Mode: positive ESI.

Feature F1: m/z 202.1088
strong (>30%): 161.0821 [C8H9N4+ loss of C2H3N] 202.1087 [precursor]
medium (5-30%): 120.0558 [C6H6N3+ loss of C4H6N2] 162.0885 179.0928 134.0715 [C7H8N3+ loss of C3H4N2] 163.0978 [C8H11N4+ loss of C2HN] 136.0868 [C7H10N3+ loss of C3H2N2] 135.0665 [C6H7N4+ loss of C4H5N] 175.0977 [C9H11N4+ loss of HCN] 122.0716 [C6H8N3+ loss of C4H4N2] 93.0452 [C5H5N2+] 95.0607 [C5H7N2+] 121.0644
weak (<5%): 162.0776 [C7H8N5+ loss of C3H4] 187.0985 119.0607 [C7H7N2+ loss of C3H5N3]
Annotation: Ion formula C10H12N5+; adduct and structure open. Retention time: 357 s.

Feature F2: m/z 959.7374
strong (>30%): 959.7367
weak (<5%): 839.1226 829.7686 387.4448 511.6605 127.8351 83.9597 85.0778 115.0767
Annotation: Unknown. Retention time: 357 s.

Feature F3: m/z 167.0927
strong (>30%): 125.0824 [C5H9N4+ loss of C2H2O]
medium (5-30%): 167.0925 [precursor] 124.0872 [C6H10N3+ loss of HNCO] 150.1026 109.0764 [C6H9N2+ loss of CH2N2O] 111.0920 [C6H11N2+ loss of CN2O] 126.0862
weak (<5%): 122.0715 [C6H8N3+ loss of CH3NO] 126.1025
Annotation: Likely formula C7H10N4O ([M+H]+, ion C7H11N4O+). Likely class: Organonitrogen compounds. Retention time: 357 s.
Candidates for C7H10N4O [M+H]+, with the chance of each: CC(=O)Nc1nc(C)nc(C)n1 (in silico) (0.06) | CC(=O)Nc1nnc(C)c(C)n1 (in silico) (0.05) | N-[6-(methylamino)pyrimidin-4-yl]acetamide, CNc1cc(NC(C)=O)ncn1 (0.04) | something else (0.85)

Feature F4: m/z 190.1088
strong (>30%): 149.0822 [C7H9N4+ loss of C2H3N] 190.1087 [precursor] 148.0868 [C8H10N3+ loss of CH2N2] 110.0716 [C5H8N3+ loss of C4H4N2]
medium (5-30%): 150.0895 122.0715 [C6H8N3+ loss of C3H4N2] 108.0561 [C5H6N3+ loss of C4H6N2] 173.0822 [C9H9N4+ loss of NH3] 109.0764 [C6H9N2+ loss of C3H3N3] 163.0977 [C8H11N4+ loss of HCN] 150.1026 [C8H12N3+ loss of CN2] 107.0608 [C6H7N2+ loss of C3H5N3] 124.0872 [C6H10N3+ loss of C3H2N2] 111.0795 151.0982 [C7H11N4+ loss of C2HN] 80.0501 [C5H6N+] 134.0714 [C7H8N3+ loss of C2H4N2] 81.0453 [C4H5N2+] 175.0977 95.0608 [C5H7N2+ loss of C4H5N3] 136.0869 [C7H10N3+ loss of C2H2N2] 112.0873 [C5H10N3+ loss of C4H2N2] 83.0609 [C4H7N2+] 133.0761 [C8H9N2+ loss of CH3N3] 149.0234 132.0557 [C7H6N3+ loss of C2H6N2] 147.0663 [C7H7N4+ loss of C2H5N]
weak (<5%): 97.0765 [C5H9N2+ loss of C4H3N3]
Annotation: Ion formula C9H12N5+; adduct and structure open. Retention time: 358 s.

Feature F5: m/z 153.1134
strong (>30%): 112.0873 [C5H10N3+ loss of C2H3N] 153.1134 [precursor] 111.0919 [C6H11N2+ loss of CH2N2] 111.0799 110.0717 [C5H8N3+ loss of C2H5N]
medium (5-30%): 136.0869 [C7H10N3+ loss of NH3] 95.0608 [C5H7N2+ loss of C2H6N2] 85.0766 [C4H9N2+ loss of C3H4N2] 109.0764 [C6H9N2+ loss of CH4N2] 97.0765 [C5H9N2+ loss of C2H4N2] 83.0609 [C4H7N2+ loss of C3H6N2] 114.1028 [C5H12N3+ loss of C2HN] 113.0908
weak (<5%): 137.1072
Annotation: Ion formula C7H13N4+; adduct and structure open. Retention time: 362 s.

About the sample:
Listed for the study as a whole: Homo sapiens, environmental samples
MS platform: Orbitrap (Q-Exactive)
Preparation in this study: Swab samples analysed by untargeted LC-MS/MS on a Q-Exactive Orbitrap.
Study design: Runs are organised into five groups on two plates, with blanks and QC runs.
Material: swab
